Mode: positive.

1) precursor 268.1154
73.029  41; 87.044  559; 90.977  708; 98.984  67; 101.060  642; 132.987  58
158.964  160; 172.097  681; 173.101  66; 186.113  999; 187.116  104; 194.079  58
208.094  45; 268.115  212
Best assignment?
No annotation. It comes off at 441 s.

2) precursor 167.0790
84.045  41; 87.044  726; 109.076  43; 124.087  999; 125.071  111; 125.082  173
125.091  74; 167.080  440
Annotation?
Unassigned. It comes off at 448 s.

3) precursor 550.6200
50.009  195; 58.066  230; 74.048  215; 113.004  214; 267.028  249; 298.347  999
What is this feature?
Not annotated. It comes off at 452 s.

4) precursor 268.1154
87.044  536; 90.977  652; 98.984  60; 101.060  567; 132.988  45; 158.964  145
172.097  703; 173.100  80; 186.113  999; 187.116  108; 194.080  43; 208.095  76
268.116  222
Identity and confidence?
Unknown. It comes off at 451 s.

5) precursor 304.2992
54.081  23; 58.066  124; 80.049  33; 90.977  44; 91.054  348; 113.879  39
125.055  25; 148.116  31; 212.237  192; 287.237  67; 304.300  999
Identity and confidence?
[M]+ of C21H38N: Benzododecinium, CCCCCCCCCCCC[N+](C)(C)Cc1ccccc1, or an isomer much like it. It comes off at 440 s.
Structure candidates for C21H38N [M]+, most likely first: 47% Benzododecinium, CCCCCCCCCCCC[N+](C)(C)Cc1ccccc1; 53% none of these
Annotated peaks: 58.066: C3H8N+; 80.049: C5H6N+; 91.054: C7H7+; 212.237: C14H30N+ (loss of C7H8); 304.300: C21H38N+ (precursor)

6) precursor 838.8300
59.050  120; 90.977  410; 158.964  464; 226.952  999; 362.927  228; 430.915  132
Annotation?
No annotation. It comes off at 457 s.

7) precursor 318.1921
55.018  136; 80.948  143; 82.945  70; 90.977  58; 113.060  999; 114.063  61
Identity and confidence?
Likely formula C15H24O6 ([M+NH4]+, ion C15H28NO6+). It comes off at 458 s.
Structure candidates for C15H24O6 [M+NH4]+, most likely first: 40% 2-[2-(2-prop-2-enoyloxypropoxy)propoxy]propyl prop-2-enoate, C=CC(=O)OCC(C)OCC(C)OCC(C)OC(=O)C=C; 13% C=CC(=O)OCC(C)OCC(C)OC(C)COC(=O)C=C; 8% C=CC(=O)OC(C)COCC(C)OCC(C)OC(=O)C=C; 3% C=CC(=O)OCC(C)OC(C)COCC(C)OC(=O)C=C; 3% 3-[3-(3-prop-2-enoyloxypropoxy)propoxy]propyl prop-2-enoate, C=CC(=O)OCCCOCCCOCCCOC(=O)C=C; 33% none of these
Annotated peaks: 55.018: C3H3O+; 113.060: C6H9O2+

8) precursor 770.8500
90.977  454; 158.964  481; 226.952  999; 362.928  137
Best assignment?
No annotation. It comes off at 451 s.

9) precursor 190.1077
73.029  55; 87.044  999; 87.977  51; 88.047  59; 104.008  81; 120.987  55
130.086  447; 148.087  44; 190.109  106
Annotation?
Ion formula C8H16NO4+; adduct and structure open. Class: Carboxylic acids and derivatives. It comes off at 456 s.
Annotated peaks: 73.029: C3H5O2+; 87.044: C4H7O2+; 130.086: C6H12NO2+ (loss of C2H4O2); 190.109: C8H16NO4+ (precursor)

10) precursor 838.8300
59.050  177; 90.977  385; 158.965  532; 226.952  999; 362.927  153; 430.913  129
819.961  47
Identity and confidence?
No confident match or formula. It comes off at 439 s.

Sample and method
Species: Homo sapiens
Acquired on: Q Exactive
Study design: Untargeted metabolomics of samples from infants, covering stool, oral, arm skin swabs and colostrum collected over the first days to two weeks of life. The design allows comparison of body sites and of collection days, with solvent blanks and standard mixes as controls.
Material: arm skin swab
Time: day 4
Method: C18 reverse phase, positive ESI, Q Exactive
Extract: ethanol-water (9:1)
Keywords: SEED, untargeted metabolomics, fecal
Accession: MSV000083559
